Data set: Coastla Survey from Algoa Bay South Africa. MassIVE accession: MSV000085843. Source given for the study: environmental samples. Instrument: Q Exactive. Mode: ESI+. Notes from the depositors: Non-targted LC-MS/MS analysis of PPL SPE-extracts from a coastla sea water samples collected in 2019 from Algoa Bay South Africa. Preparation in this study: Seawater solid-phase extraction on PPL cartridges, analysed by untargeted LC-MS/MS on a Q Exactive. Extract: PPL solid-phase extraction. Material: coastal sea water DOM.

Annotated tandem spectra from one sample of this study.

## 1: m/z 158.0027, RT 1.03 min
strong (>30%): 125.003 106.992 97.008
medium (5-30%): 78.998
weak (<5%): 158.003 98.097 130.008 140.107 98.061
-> Unknown.

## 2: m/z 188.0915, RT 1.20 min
strong (>30%): 128.071 [C6H10NO2+] 111.044 [C6H7O2+] 84.045 [C4H6NO+] 85.029 [C4H5O2+]
medium (5-30%): 83.050 [C5H7O+] 170.081 [C8H12NO3+] 126.055 [C6H8NO2+] 110.060 [C6H8NO+] 188.091 [C8H14NO4+ (precursor)] 86.061 [C4H8NO+] 146.081 [C6H12NO3+] 129.055 [C6H9O3+] 114.055 [C5H8NO2+] 82.066 [C5H8N+]
-> Composition C8H14NO4+; not identified further. Likely class: Organooxygen compounds. May be an in-source fragment.

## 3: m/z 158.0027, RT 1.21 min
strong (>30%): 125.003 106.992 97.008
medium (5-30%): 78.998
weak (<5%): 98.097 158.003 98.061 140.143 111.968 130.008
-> Unknown.

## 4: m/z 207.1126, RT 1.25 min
strong (>30%): 207.113 [C11H15N2O2+ (precursor)]
medium (5-30%): 189.103 [C11H13N2O+] 161.096 119.086 [C9H11+] 97.029 [C5H5O2+] 147.117 133.101 146.060 [C9H8NO+]
weak (<5%): 161.132 147.081 [C10H11O+] 105.070 [C8H9+] 189.128 165.091 [C10H13O2+] 158.060 [C10H8NO+]
-> C11H15N2O2+; most likely C11H14N2O2 as [M+H]+. No structure assigned.

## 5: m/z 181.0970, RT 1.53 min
strong (>30%): 181.097 [C9H13N2O2+ (precursor)] 163.086 [C9H11N2O+]
medium (5-30%): 139.086 [C7H11N2O+]
weak (<5%): 164.071 [C9H10NO2+] 136.076 [C8H10NO+] 121.101 107.086 [C8H11+] 135.080 146.063 121.065 153.102 93.070 121.076 80.050
-> Composition C9H13N2O2+; not identified further.

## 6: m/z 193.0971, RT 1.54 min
strong (>30%): 193.096 [C10H13N2O2+ (precursor)]
medium (5-30%): 175.087 [C10H11N2O+] 176.070 [C10H10NO2+] 162.055 [C9H8NO2+] 163.018
weak (<5%): 119.086 [C9H11+] 151.086 133.101 147.117 105.070 [C8H9+] 84.960 148.076 [C9H10NO+] 147.091 [C9H11N2+] 147.055 [C8H7N2O+]
-> Composition C10H13N2O2+; not identified further.

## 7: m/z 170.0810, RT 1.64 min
strong (>30%): 128.071 [C6H10NO2+] 111.044 [C6H7O2+] 110.060 [C6H8NO+] 110.097 83.050 [C5H7O+]
medium (5-30%): 170.081 [C8H12NO3+ (precursor)] 82.066 [C5H8N+] 84.045 [C4H6NO+] 112.076 [C6H10NO+] 100.076 [C5H10NO+] 152.070 [C8H10NO2+] 152.107 86.061 [C4H8NO+] 124.076 [C7H10NO+]
-> Composition C8H12NO3+; not identified further. May be an in-source fragment.

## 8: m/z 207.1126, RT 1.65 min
strong (>30%): 207.112 [C11H15N2O2+ (precursor)]
medium (5-30%): 146.060 [C9H8NO+] 189.103 [C11H13N2O+] 179.118 [C10H15N2O+]
weak (<5%): 189.066 162.055 [C9H8NO2+] 161.095 147.081 [C10H11O+] 119.086 [C9H11+] 133.101 105.070 [C8H9+] 189.127 179.082 [C9H11N2O2+] 147.117
-> Composition C11H15N2O2+; not identified further.
